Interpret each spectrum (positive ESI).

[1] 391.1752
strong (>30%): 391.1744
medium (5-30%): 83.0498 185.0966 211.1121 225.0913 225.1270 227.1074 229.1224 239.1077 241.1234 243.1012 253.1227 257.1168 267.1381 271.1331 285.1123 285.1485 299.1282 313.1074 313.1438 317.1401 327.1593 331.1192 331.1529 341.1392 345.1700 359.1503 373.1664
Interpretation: The ion is C21H27O7+. It comes off at 403 s.
Peak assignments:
- m/z 391.1744 precursor
- m/z 373.1664 C21H25O6+ loss of H2O
- m/z 359.1503 C20H23O6+ loss of CH4O
- m/z 345.1700 C20H25O5+ loss of CH2O2
- m/z 341.1392 C20H21O5+ loss of CH6O2
- m/z 331.1192 C18H19O6+ loss of C3H8O
- m/z 327.1593 C20H23O4+ loss of CH2O2 + H2O
- m/z 317.1401 C18H21O5+ loss of C3H6O2
- m/z 313.1438 C19H21O4+ loss of C2H6O3
- m/z 313.1074 C18H17O5+ loss of C3H10O2
- m/z 299.1282 C18H19O4+ loss of C3H8O3
- m/z 285.1123 C17H17O4+
- m/z 271.1331 C17H19O3+
- m/z 267.1381 C18H19O2+
- m/z 253.1227 C17H17O2+
- m/z 241.1234 C16H17O2+
- m/z 239.1077 C16H15O2+
- m/z 229.1224 C15H17O2+
- m/z 227.1074 C15H15O2+
- m/z 225.0913 C15H13O2+
- m/z 211.1121 C15H15O+
- m/z 185.0966 C13H13O+
- m/z 83.0498 C5H7O+

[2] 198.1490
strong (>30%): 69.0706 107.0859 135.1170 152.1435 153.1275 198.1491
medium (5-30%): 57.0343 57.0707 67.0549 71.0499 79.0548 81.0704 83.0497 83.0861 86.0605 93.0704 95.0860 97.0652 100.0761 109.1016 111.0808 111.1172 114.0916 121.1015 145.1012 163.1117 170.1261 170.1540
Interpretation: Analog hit: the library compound | CCCC(C)CC(CN)CC(=O)O | [M+H-H2O]+ | delta +27.9949 | +CO. 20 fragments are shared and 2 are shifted. Ion formula C11H20NO2+. The link is tentative. It comes off at 442 s.
Peak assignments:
- m/z 198.1491 precursor
- m/z 170.1540 C10H20NO+ loss of CO
- m/z 163.1117 C11H15O+ loss of H2O + NH3
- m/z 153.1275 C10H17O+ loss of CH3NO
- m/z 152.1435 C10H18N+ loss of CH2O2
- m/z 135.1170 C10H15+ loss of CH5NO2
- m/z 111.0808 C7H11O+ loss of C4H9NO
- m/z 109.1016 C8H13+ loss of C3H7NO2
- m/z 107.0859 C8H11+ loss of C3H9NO2
- m/z 100.0761 C5H10NO+ loss of C6H10O
- m/z 97.0652 C6H9O+
- m/z 95.0860 C7H11+
- m/z 93.0704 C7H9+
- m/z 86.0605 C4H8NO+
- m/z 83.0861 C6H11+
- m/z 83.0497 C5H7O+
- m/z 81.0704 C6H9+
- m/z 79.0548 C6H7+
- m/z 69.0706 C5H9+
- m/z 67.0549 C5H7+
- m/z 57.0707 C4H9+

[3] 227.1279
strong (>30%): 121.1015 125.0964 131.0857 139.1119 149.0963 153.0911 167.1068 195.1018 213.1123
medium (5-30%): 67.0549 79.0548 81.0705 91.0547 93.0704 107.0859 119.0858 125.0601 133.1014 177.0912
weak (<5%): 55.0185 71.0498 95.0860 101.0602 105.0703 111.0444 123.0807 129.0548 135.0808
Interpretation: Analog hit: Methyl jasmonate | CCC=CCC1C(=O)CCC1CC(=O)OC | [M+H]+ | delta +1.9793 | +O -CH2. (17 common, 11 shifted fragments) Ion C12H19O4+, neutral C12H18O4. The formula is firmer than the structure. It comes off at 461 s.
Peak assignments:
- m/z 195.1018 C11H15O3+ loss of CH4O
- m/z 177.0912 C11H13O2+ loss of CH6O2
- m/z 167.1068 C10H15O2+ loss of C2H4O2
- m/z 153.0911 C9H13O2+ loss of C3H6O2
- m/z 149.0963 C10H13O+ loss of C2H6O3
- m/z 135.0808 C9H11O+ loss of C3H8O3
- m/z 133.1014 C10H13+ loss of C2H6O4
- m/z 131.0857 C10H11+ loss of C2H8O4
- m/z 125.0964 C8H13O+
- m/z 125.0601 C7H9O2+
- m/z 123.0807 C8H11O+
- m/z 121.1015 C9H13+
- m/z 119.0858 C9H11+
- m/z 111.0444 C6H7O2+
- m/z 107.0859 C8H11+
- m/z 105.0703 C8H9+
- m/z 95.0860 C7H11+
- m/z 93.0704 C7H9+
- m/z 91.0547 C7H7+
- m/z 81.0705 C6H9+
- m/z 79.0548 C6H7+
- m/z 71.0498 C4H7O+
- m/z 67.0549 C5H7+

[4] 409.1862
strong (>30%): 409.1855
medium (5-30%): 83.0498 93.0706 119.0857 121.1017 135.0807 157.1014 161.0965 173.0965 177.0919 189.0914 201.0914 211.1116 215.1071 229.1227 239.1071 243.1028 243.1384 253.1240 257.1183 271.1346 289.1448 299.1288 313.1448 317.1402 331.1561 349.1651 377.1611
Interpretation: Likely formula C21H28O8 ([M+H]+, ion C21H29O8+). It comes off at 497 s.
Peak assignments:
- m/z 409.1855 precursor
- m/z 377.1611 C20H25O7+ loss of CH4O
- m/z 349.1651 C19H25O6+ loss of C2H4O2
- m/z 331.1561 C19H23O5+ loss of C2H6O3
- m/z 317.1402 C18H21O5+ loss of C3H8O3
- m/z 313.1448 C19H21O4+ loss of C2H8O4
- m/z 299.1288 C18H19O4+
- m/z 289.1448 C17H21O4+
- m/z 271.1346 C17H19O3+
- m/z 257.1183 C16H17O3+
- m/z 243.1384 C16H19O2+
- m/z 243.1028 C15H15O3+
- m/z 229.1227 C15H17O2+
- m/z 215.1071 C14H15O2+
- m/z 211.1116 C15H15O+
- m/z 201.0914 C13H13O2+
- m/z 189.0914 C12H13O2+
- m/z 177.0919 C11H13O2+
- m/z 173.0965 C12H13O+
- m/z 161.0965 C11H13O+
- m/z 157.1014 C12H13+
- m/z 135.0807 C9H11O+
- m/z 121.1017 C9H13+
- m/z 119.0857 C9H11+
- m/z 93.0706 C7H9+
- m/z 83.0498 C5H7O+

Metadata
Source given for the study: environmental samples
Method: laboratory 7
Extract: PPL solid-phase extraction
Material: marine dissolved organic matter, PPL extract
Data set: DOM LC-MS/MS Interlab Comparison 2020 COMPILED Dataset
